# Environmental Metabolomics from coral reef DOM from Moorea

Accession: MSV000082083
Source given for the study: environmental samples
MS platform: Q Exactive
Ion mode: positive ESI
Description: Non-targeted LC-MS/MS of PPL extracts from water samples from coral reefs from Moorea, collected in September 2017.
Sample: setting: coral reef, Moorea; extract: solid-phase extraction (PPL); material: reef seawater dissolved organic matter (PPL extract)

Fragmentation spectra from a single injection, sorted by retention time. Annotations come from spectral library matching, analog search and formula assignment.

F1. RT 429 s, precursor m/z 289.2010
79.0544|15 C6H7+, 81.0700|15 C6H9+, 95.0855|19 C7H11+,
97.0648|14 C6H9O+, 99.0804|16 C6H11O+, 113.0961|16 C7H13O+,
119.0856|13 C9H11+, 129.0546|20 C6H9O3+, 137.0598|14 C8H9O2+,
155.1067|17 C9H15O2+, 175.1482|19 C13H19+, 193.1587|90 C13H21O+,
221.1538|100 C14H21O2+, 239.1642|33 C14H23O3+
Annotation: C15H29O5+; most likely C15H28O5 as [M+H]+. No structure assigned. Estimated probability 1.00.

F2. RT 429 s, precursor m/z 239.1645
95.0856|26 C7H11+, 97.0649|32 C6H9O+, 99.0806|18 C6H11O+,
105.0336|18 C7H5O+, 113.0598|23 C6H9O2+, 119.0857|22 C9H11+,
123.0805|17 C8H11O+, 125.0598|17 C7H9O2+, 137.0962|25 C9H13O+,
155.1068|28 C9H15O2+, 175.1484|17 C13H19+, 193.1589|100 C13H21O+,
221.1540|86 C14H21O2+, 239.1644|55 precursor
Annotation: Ion formula C14H23O3+; adduct and structure open. Estimated probability 1.00.

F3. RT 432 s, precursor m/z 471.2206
101.0598|4 C5H9O2+, 111.0442|13 C6H7O2+, 129.0547|4 C6H9O3+,
169.0862|4 C9H13O3+, 187.0967|5 C9H15O4+, 195.0630|4 C8H12NaO4+,
213.0737|3 C8H14NaO5+, 227.0894|38 C9H16NaO5+, 245.1386|13 C12H21O5+,
267.1204|19 C12H20NaO5+, 281.0995|6 C12H18NaO6+, 299.1100|4 C12H20NaO7+,
367.1369|2 C16H24NaO8+, 471.2234|100 precursor
Annotation: C21H36NaO10+; most likely C21H36O10 as [M+Na]+. No structure assigned. Estimated probability 0.97.

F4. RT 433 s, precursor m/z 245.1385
83.0493|27 C5H7O+, 95.0856|8 C7H11+, 101.0599|50 C5H9O2+,
107.0857|5 C8H11+, 111.0442|100 C6H7O2+, 125.0963|6 C8H13O+,
129.0547|56 C6H9O3+, 139.0755|6 C8H11O2+, 147.0654|15 C6H11O4+,
153.0912|14 C9H13O2+, 169.0862|20 C9H13O3+, 181.0861|9 C10H13O3+,
187.0967|28 C9H15O4+, 245.1382|71 precursor
Annotation: Ion formula C12H21O5+; adduct and structure open. Estimated probability 0.92.

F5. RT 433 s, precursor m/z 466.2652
83.0493|6 C5H7O+, 87.0442|5 C4H7O2+, 101.0598|13 C5H9O2+,
111.0441|51 C6H7O2+, 129.0547|15 C6H9O3+, 155.0704|8 C8H11O3+,
169.0861|18 C9H13O3+, 187.0966|42 C9H15O4+, 227.1281|11 C12H19O4+,
245.1385|100 C12H21O5+, 373.1860|15 C18H29O8+, 431.2280|36 C21H35O9+
Annotation: C21H40NO10+; most likely C21H36O10 as [M+NH4]+. No structure assigned. Estimated probability 0.95.

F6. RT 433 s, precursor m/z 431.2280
83.0494|20 C5H7O+, 85.0286|5 C4H5O2+, 95.0856|6 C7H11+,
101.0598|26 C5H9O2+, 111.0442|100 C6H7O2+, 129.0547|32 C6H9O3+,
141.0910|4 C8H13O2+, 147.0653|6 C6H11O4+, 169.0862|35 C9H13O3+,
187.0967|79 C9H15O4+, 227.1281|31 C12H19O4+, 245.1386|32 C12H21O5+,
373.1863|21 C18H29O8+, 431.2281|24 precursor
Annotation: Ion formula C21H35O9+; adduct and structure open. Estimated probability 0.92.

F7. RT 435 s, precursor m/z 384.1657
88.0395|6 C3H6NO2+, 102.0551|100 C4H8NO2+, 137.0963|24 C9H13O+,
162.0763|64 C6H12NO4+, 181.0862|69 C10H13O3+, 195.1018|24 C11H15O3+,
224.1286|12 C12H18NO3+, 274.1075|9 C15H16NO4+, 292.1177|6 C15H18NO5+,
306.1334|17 C16H20NO5+, 324.1448|7 C16H22NO6+, 349.1650|6,
366.1554|16 C18H24NO7+, 384.1658|26 precursor
Annotation: Ion formula C18H26NO8+; adduct and structure open. Class: Carboxylic acids and derivatives. Estimated probability 1.00.

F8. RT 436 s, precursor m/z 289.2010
85.1014|42 C6H13+, 95.0856|25 C7H11+, 99.0805|16 C6H11O+,
111.0442|35 C6H7O2+, 113.0962|58 C7H13O+, 119.0856|14 C9H11+,
127.0756|16 C7H11O2+, 129.0548|20 C6H9O3+, 155.1068|34 C9H15O2+,
175.1484|17 C13H19+, 177.1275|20 C12H17O+, 193.1589|53 C13H21O+,
221.1540|100 C14H21O2+, 239.1645|18 C14H23O3+
Annotation: C15H29O5+; most likely C15H28O5 as [M+H]+. No structure assigned. Estimated probability 0.99.

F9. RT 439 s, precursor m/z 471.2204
83.0493|1 C5H7O+, 101.0598|3 C5H9O2+, 111.0441|11 C6H7O2+,
129.0547|4 C6H9O3+, 169.0861|3 C9H13O3+, 187.0967|4 C9H15O4+,
227.0893|33 C9H16NaO5+, 245.1384|11 C12H21O5+, 267.1202|17 C12H20NaO5+,
413.1786|2 C18H30NaO9+, 471.2206|100 precursor
Annotation: C21H36NaO10+; most likely C21H36O10 as [M+Na]+. No structure assigned. Estimated probability 0.99.

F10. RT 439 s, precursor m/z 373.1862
83.0494|16 C5H7O+, 95.0856|7 C7H11+, 101.0599|27 C5H9O2+,
111.0442|64 C6H7O2+, 129.0548|32 C6H9O3+, 147.0653|8 C6H11O4+,
169.0864|18 C9H13O3+, 187.0968|100 C9H15O4+, 227.1272|11 C12H19O4+,
373.1888|30 precursor
Annotation: Ion formula C18H29O8+; adduct and structure open. Estimated probability 0.96.

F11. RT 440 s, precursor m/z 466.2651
83.0493|8 C5H7O+, 101.0598|16 C5H9O2+, 111.0441|54 C6H7O2+,
129.0547|18 C6H9O3+, 147.0652|4 C6H11O4+, 169.0861|21 C9H13O3+,
187.0966|51 C9H15O4+, 227.1279|15 C12H19O4+, 245.1385|100 C12H21O5+,
373.1862|21 C18H29O8+, 431.2281|48 C21H35O9+
Annotation: C21H40NO10+; most likely C21H36O10 as [M+NH4]+. No structure assigned. Estimated probability 0.95.

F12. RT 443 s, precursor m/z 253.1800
88.0217|34, 119.0856|43 C9H11+, 121.1013|28 C9H13+,
133.1013|41 C10H13+, 147.1170|37 C11H15+, 157.1014|38 C12H13+,
159.1170|95 C12H15+, 161.0963|35, 173.1327|82 C13H17+,
177.1275|32 C12H17O+, 199.1482|55 C15H19+, 217.1589|48 C15H21O+,
235.1694|39 C15H23O2+, 253.1785|100 precursor
Annotation: Level 3: C15H24O3 | [M+H]+ | ilicic acid or isomer | C=C(C(=O)O)C1CCC2(C)CCCC(C)(O)C2C1 Ambiguous: 7-methylidene-10-oxo-4-propan-2-ylundec-5-enoic acid (C=C(C=CC(CCC(=O)O)C(C)C)CCC(C)=O) fits too. Class: Lipids and lipid-like molecules > Prenol lipids.

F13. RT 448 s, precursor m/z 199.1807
83.0856|11 C6H11+, 100.0756|100 C5H10NO+, 117.1021|8 C5H13N2O+,
199.1803|99 precursor
Annotation: C11H23N2O+; most likely C11H22N2O as [M+H]+. No structure assigned. Estimated probability 0.94.
Structure candidates for C11H22N2O [M+H]+, most likely first: O=CNCCCCNC1CCCCC1 (in silico) (7%); 5-(cyclohexylamino)pentanamide, NC(=O)CCCCNC1CCCCC1 (5%); N-[3-(cyclohexylamino)propyl]acetamide, CC(=O)NCCCNC1CCCCC1 (in silico) (4%); none of these (84%)

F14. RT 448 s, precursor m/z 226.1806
79.0545|13 C6H7+, 81.0702|20 C6H9+, 93.0700|27 C7H9+,
95.0856|12 C7H11+, 107.0857|24 C8H11+, 121.1012|9 C9H13+,
125.0964|7 C8H13O+, 149.1327|28 C11H17+, 162.0074|6,
166.1593|15 C11H20N+, 180.1749|13 C12H22N+, 184.1697|9 C11H22NO+,
208.1698|54 C13H22NO+, 226.1807|100 precursor
Annotation: Ion formula C13H24NO2+; adduct and structure open. Estimated probability 1.00.

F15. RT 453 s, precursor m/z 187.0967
83.0494|26 C5H7O+, 83.0857|7 C6H11+, 88.0217|26,
95.0857|9 C7H11+, 101.0599|98 C5H9O2+, 109.1013|8 C8H13+,
111.0442|100 C6H7O2+, 123.0804|4 C8H11O+, 129.0548|71 C6H9O3+,
141.0911|8 C8H13O2+, 145.1015|5, 147.0654|18 C6H11O4+,
169.0862|5 C9H13O3+, 187.0970|72 precursor
Annotation: Ion formula C9H15O4+; adduct and structure open. Estimated probability 0.99.

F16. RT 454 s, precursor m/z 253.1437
81.0701|5 C6H9+, 95.0857|8 C7H11+, 109.0650|4 C7H9O+,
125.0598|12 C7H9O2+, 137.0599|100 C8H9O2+, 147.1170|4 C11H15+,
175.1120|19 C12H15O+, 179.0705|10 C10H11O3+, 193.1226|7 C12H17O2+,
203.1069|15 C13H15O2+, 221.1176|28 C13H17O3+, 239.1280|9 C13H19O4+
Annotation: Ion formula C14H21O4+; adduct and structure open. Estimated probability 1.00.

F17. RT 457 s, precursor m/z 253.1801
119.0857|41 C9H11+, 133.1013|36 C10H13+, 143.0857|25,
147.1170|32 C11H15+, 157.1014|39 C12H13+, 159.1170|100 C12H15+,
161.0962|28, 173.1327|86 C13H17+, 177.1275|37 C12H17O+,
199.1482|52 C15H19+, 217.1590|45 C15H21O+, 221.1539|34 C14H21O2+,
235.1693|33 C15H23O2+, 253.1786|40 precursor
Annotation: Ion formula C15H25O3+; adduct and structure open. Estimated probability 1.00.

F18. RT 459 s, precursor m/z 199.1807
79.0544|4 C6H7+, 83.0857|12 C6H11+, 93.0701|4 C7H9+,
100.0758|70 C5H10NO+, 107.0856|11 C8H11+, 117.1023|6 C5H13N2O+,
121.1013|11 C9H13+, 143.1180|19 C7H15N2O+, 149.0964|8,
157.1015|12, 166.9896|5, 167.1066|4,
171.1171|4, 199.1806|100 precursor
Annotation: C11H23N2O+; most likely C11H22N2O as [M+H]+. No structure assigned. Estimated probability 0.94.

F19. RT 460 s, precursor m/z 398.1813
88.0395|17 C3H6NO2+, 102.0551|85 C4H8NO2+, 115.0756|17 C6H11O2+,
129.0911|36 C7H13O2+, 148.0606|53 C5H10NO4+, 165.1277|39 C11H17O+,
209.1175|100 C12H17O3+, 303.1590|14 C18H23O4+, 334.1660|19 C18H24NO5+,
349.1653|20, 363.1806|26, 380.1704|27 C19H26NO7+,
381.1929|18, 398.1814|78 precursor
Annotation: Ion formula probably C19H28NO8+. Class: Carboxylic acids and derivatives. Estimated probability 0.88.

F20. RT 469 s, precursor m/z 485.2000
195.0631|13 C8H12NaO4+, 209.0788|16 C9H14NaO4+, 213.0737|17 C8H14NaO5+,
227.0892|2 C9H16NaO5+, 281.0995|7 C12H18NaO6+, 295.1152|39 C13H20NaO6+,
299.1100|15 C12H20NaO7+, 313.1256|12 C13H22NaO7+, 381.1527|17 C17H26NaO8+,
385.1478|5 C16H26NaO9+, 399.1630|12 C17H28NaO9+, 485.1987|100 precursor
Annotation: C21H34NaO11+; most likely C21H34O11 as [M+Na]+. No structure assigned. Class: Carboxylic acids and derivatives. Estimated probability 0.98.
Structure candidates for C21H34O11 [M+Na]+, most likely first: COC(=O)CC(C)OC(=O)CC(C)OC(=O)CC(C)OC(=O)CC(C)OC(=O)CC(C)O (in silico) (23%); none of these (77%)

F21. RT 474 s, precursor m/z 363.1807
81.0702|27 C6H9+, 83.0494|54 C5H7O+, 95.0856|29 C7H11+,
105.0700|24 C8H9+, 109.0649|27 C7H9O+, 119.0858|26 C9H11+,
143.0856|25 C11H11+, 145.1010|26 C11H13+, 161.0966|24 C11H13O+,
257.1536|26 C17H21O2+, 299.1645|29 C19H23O3+, 317.1746|30 C19H25O4+,
345.1701|37 C20H25O5+, 363.1794|100 precursor
Annotation: C20H27O6+; most likely C20H26O6 as [M+H]+. No structure assigned. Estimated probability 0.91.

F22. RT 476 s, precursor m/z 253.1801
95.0857|26 C7H11+, 99.0805|27 C6H11O+, 119.0857|49 C9H11+,
133.1013|41 C10H13+, 143.0857|27, 147.1170|34 C11H15+,
157.1014|39 C12H13+, 159.1171|100 C12H15+, 173.1328|86 C13H17+,
177.1276|71 C12H17O+, 193.1589|44 C13H21O+, 199.1483|49 C15H19+,
217.1591|40 C15H21O+, 221.1540|88 C14H21O2+
Annotation: Ion formula C15H25O3+; adduct and structure open. Estimated probability 1.00.

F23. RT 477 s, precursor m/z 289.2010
81.0701|19 C6H9+, 85.1014|13 C6H13+, 95.0857|13 C7H11+,
99.0806|14 C6H11O+, 111.0442|13 C6H7O2+, 113.0962|17 C7H13O+,
129.0547|11 C6H9O3+, 141.0911|16 C8H13O2+, 175.1484|8 C13H19+,
177.1276|19 C12H17O+, 193.1589|34 C13H21O+, 221.1540|100 C14H21O2+,
239.1645|10 C14H23O3+, 253.1801|18 C15H25O3+
Annotation: C15H29O5+; most likely C15H28O5 as [M+H]+. No structure assigned. Estimated probability 1.00.

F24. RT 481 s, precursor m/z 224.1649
152.1069|3 C9H14NO+, 164.1070|19 C10H14NO+, 178.1227|4 C11H16NO+,
206.1543|64 C13H20NO+, 224.1649|100 precursor
Annotation: C13H22NO2+; most likely C13H21NO2 as [M+H]+. No structure assigned. Estimated probability 0.86.

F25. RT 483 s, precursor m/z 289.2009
81.0702|21 C6H9+, 85.1014|18 C6H13+, 95.0856|20 C7H11+,
109.0649|14 C7H9O+, 109.1013|12 C8H13+, 113.0962|30 C7H13O+,
119.0856|16 C9H11+, 129.0548|21 C6H9O3+, 137.0598|12 C8H9O2+,
177.1275|13 C12H17O+, 193.1590|33 C13H21O+, 221.1540|100 C14H21O2+,
253.1807|16 C15H25O3+, 271.1693|16
Annotation: C15H29O5+; most likely C15H28O5 as [M+H]+. No structure assigned. Estimated probability 0.97.

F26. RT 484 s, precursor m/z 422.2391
83.0492|6 C5H7O+, 101.0597|7 C5H9O2+, 111.0440|51 C6H7O2+,
115.0753|10 C6H11O2+, 129.0545|18 C6H9O3+, 143.0703|13 C7H11O3+,
161.0809|6 C7H13O4+, 169.0859|10 C9H13O3+, 187.0965|14 C9H15O4+,
201.1120|100 C10H17O4+, 245.1382|46 C12H21O5+, 387.2014|12 C19H31O8+
Annotation: C19H36NO9+; most likely C19H32O9 as [M+NH4]+. No structure assigned. Estimated probability 0.98.

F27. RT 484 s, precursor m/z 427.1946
101.0598|3 C5H9O2+, 111.0441|14 C6H7O2+, 115.0754|2 C6H11O2+,
129.0546|5 C6H9O3+, 143.0703|3 C7H11O3+, 169.0861|2 C9H13O3+,
183.0629|10 C7H12NaO4+, 187.0965|2 C9H15O4+, 201.1122|13 C10H17O4+,
223.0943|4 C10H16NaO4+, 227.0893|29 C9H16NaO5+, 245.1384|7 C12H21O5+,
267.1202|17 C12H20NaO5+, 427.1943|100 precursor
Annotation: C19H32NaO9+; most likely C19H32O9 as [M+Na]+. No structure assigned. Estimated probability 0.97.

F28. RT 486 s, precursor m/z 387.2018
83.0493|19 C5H7O+, 97.0649|7 C6H9O+, 111.0442|93 C6H7O2+,
115.0754|18 C6H11O2+, 129.0547|26 C6H9O3+, 143.0704|19 C7H11O3+,
161.0810|10 C7H13O4+, 169.0861|23 C9H13O3+, 201.1123|100 C10H17O4+,
227.1280|15 C12H19O4+, 387.2021|22 precursor
Annotation: Ion formula probably C19H31O8+. Estimated probability 0.85.

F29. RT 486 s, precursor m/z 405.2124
83.0493|9 C5H7O+, 101.0598|9 C5H9O2+, 111.0441|62 C6H7O2+,
115.0754|12 C6H11O2+, 129.0547|24 C6H9O3+, 143.0704|13 C7H11O3+,
161.0810|8 C7H13O4+, 169.0861|12 C9H13O3+, 187.0966|13 C9H15O4+,
201.1122|100 C10H17O4+, 227.1278|5 C12H19O4+, 245.1385|45 C12H21O5+,
387.2021|8 C19H31O8+
Annotation: C19H33O9+; most likely C19H32O9 as [M+H]+. No structure assigned. Estimated probability 0.98.

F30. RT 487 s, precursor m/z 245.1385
83.0494|26 C5H7O+, 85.0286|4 C4H5O2+, 95.0856|10 C7H11+,
101.0598|49 C5H9O2+, 111.0442|100 C6H7O2+, 123.0805|5 C8H11O+,
129.0547|57 C6H9O3+, 141.0910|5 C8H13O2+, 147.0653|15 C6H11O4+,
169.0862|19 C9H13O3+, 187.0968|31 C9H15O4+, 227.1063|4,
245.1381|71 precursor
Annotation: Ion formula C12H21O5+; adduct and structure open. Estimated probability 0.99.

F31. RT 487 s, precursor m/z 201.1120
81.0702|5 C6H9+, 83.0494|23 C5H7O+, 83.0857|10 C6H11+,
95.0856|6 C7H11+, 97.0649|13 C6H9O+, 111.0442|100 C6H7O2+,
115.0755|45 C6H11O2+, 129.0547|59 C6H9O3+, 143.0706|19 C7H11O3+,
145.1014|9, 158.0251|31, 161.0811|13 C7H13O4+,
169.0861|5 C9H13O3+, 201.1120|48 precursor
Annotation: Ion formula C10H17O4+; adduct and structure open. Estimated probability 0.96.

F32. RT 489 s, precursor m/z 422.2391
83.0492|5 C5H7O+, 101.0597|6 C5H9O2+, 111.0440|45 C6H7O2+,
115.0753|9 C6H11O2+, 129.0546|14 C6H9O3+, 143.0703|12 C7H11O3+,
161.0809|5 C7H13O4+, 169.0860|9 C9H13O3+, 187.0965|14 C9H15O4+,
201.1120|100 C10H17O4+, 245.1383|37 C12H21O5+, 387.2015|17 C19H31O8+
Annotation: C19H36NO9+; most likely C19H32O9 as [M+NH4]+. No structure assigned. Estimated probability 0.98.

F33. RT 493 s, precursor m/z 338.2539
81.0701|16 C6H9+, 83.0857|23 C6H11+, 89.0599|50 C4H9O2+,
99.0442|27 C5H7O2+, 111.0806|25 C7H11O+, 117.0547|15 C5H9O3+,
121.1013|20 C9H13+, 133.0860|74 C6H13O3+, 139.1119|88 C9H15O+,
143.1068|56 C8H15O2+, 151.0966|31 C6H15O4+, 171.1381|44 C10H19O2+,
183.1382|100 C11H19O2+, 289.2009|42 C15H29O5+
Annotation: C16H36NO6+; most likely C16H32O6 as [M+NH4]+. No structure assigned. Class: Fatty Acyls. Estimated probability 0.98.
